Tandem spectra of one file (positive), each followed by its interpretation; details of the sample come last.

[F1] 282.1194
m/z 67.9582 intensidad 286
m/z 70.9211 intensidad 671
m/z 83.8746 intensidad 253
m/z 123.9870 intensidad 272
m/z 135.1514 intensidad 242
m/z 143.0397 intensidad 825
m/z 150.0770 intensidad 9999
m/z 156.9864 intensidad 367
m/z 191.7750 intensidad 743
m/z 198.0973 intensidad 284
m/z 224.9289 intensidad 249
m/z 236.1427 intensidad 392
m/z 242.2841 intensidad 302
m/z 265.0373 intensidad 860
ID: Composition C11H16N5O4+; not identified further. Retention 1.0 min.
Peak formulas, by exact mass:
- 150.0770 C6H8N5+

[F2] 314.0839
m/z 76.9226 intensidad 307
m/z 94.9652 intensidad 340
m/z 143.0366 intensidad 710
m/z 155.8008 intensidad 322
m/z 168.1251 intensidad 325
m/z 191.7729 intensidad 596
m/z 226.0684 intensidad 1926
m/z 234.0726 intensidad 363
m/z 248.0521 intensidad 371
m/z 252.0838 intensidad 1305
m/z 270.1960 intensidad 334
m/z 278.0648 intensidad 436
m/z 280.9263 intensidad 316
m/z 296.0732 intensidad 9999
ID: Ion C11H17NNaO8+, likely [M+Na]+ of C11H17NO8; structure open. Retention 1.0 min.
Ranked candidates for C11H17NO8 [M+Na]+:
- 5-N-Acetyl-2-deoxy-2,3-didehydro-neuraminic acid, CC(=O)NC1C(O)C=C(C(=O)O)OC1C(O)C(O)CO: 44%
- CC(=O)NC1C2CC(O)(OC1C(O)C(O)CO)C(=O)O2: 7%
- CC(=O)NC(C1C=C(O)C(=O)O1)C(O)C(O)C(O)CO: 6%
- CC(=O)NC1C(O)CC2(OC2=O)OC1C(O)C(O)CO: 5%
- other: 38%
Peak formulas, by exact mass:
- 296.0732 C11H15NNaO7+ (loss of H2O)
- 252.0838 C10H15NNaO5+ (loss of CH2O3)
- 226.0684 C8H13NNaO5+ (loss of C3H4O3)

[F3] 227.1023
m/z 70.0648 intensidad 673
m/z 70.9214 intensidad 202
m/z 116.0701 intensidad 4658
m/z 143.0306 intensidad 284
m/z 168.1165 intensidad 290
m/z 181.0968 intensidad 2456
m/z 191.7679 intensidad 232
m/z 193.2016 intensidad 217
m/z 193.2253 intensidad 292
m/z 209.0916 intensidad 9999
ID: Ion C10H15N2O4+, likely [M+H]+ of C10H14N2O4; structure open. Likely class: Carboxylic acids and derivatives. Retention 2.4 min.
Peak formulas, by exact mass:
- 209.0916 C10H13N2O3+ (loss of H2O)
- 181.0968 C9H13N2O2+ (loss of CH2O2)
- 116.0701 C5H10NO2+
- 70.0648 C4H8N+

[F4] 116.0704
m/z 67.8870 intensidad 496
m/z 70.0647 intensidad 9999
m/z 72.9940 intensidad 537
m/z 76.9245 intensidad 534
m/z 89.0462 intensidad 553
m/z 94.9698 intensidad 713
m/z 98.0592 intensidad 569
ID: Composition C5H10NO2+; not identified further. Possibly formed in the source. Retention 2.4 min.
Peak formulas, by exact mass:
- 98.0592 C5H8NO+ (loss of H2O)
- 70.0647 C4H8N+ (loss of CH2O2)

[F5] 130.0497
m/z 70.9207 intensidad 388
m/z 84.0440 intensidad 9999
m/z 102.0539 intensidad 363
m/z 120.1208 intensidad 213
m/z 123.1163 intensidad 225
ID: Composition C5H8NO3+; not identified further. Retention 2.8 min.
Peak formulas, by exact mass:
- 84.0440 C4H6NO+ (loss of CH2O2)

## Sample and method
Species: Homo sapiens
Mass spectrometer: LTQ Orbitrap
Sample metadata: material: urine; treatment: bilberry (Vaccinium myrtillus) supplement; time: 60 min; method: positive ionization, DDA, LTQ Orbitrap
Title: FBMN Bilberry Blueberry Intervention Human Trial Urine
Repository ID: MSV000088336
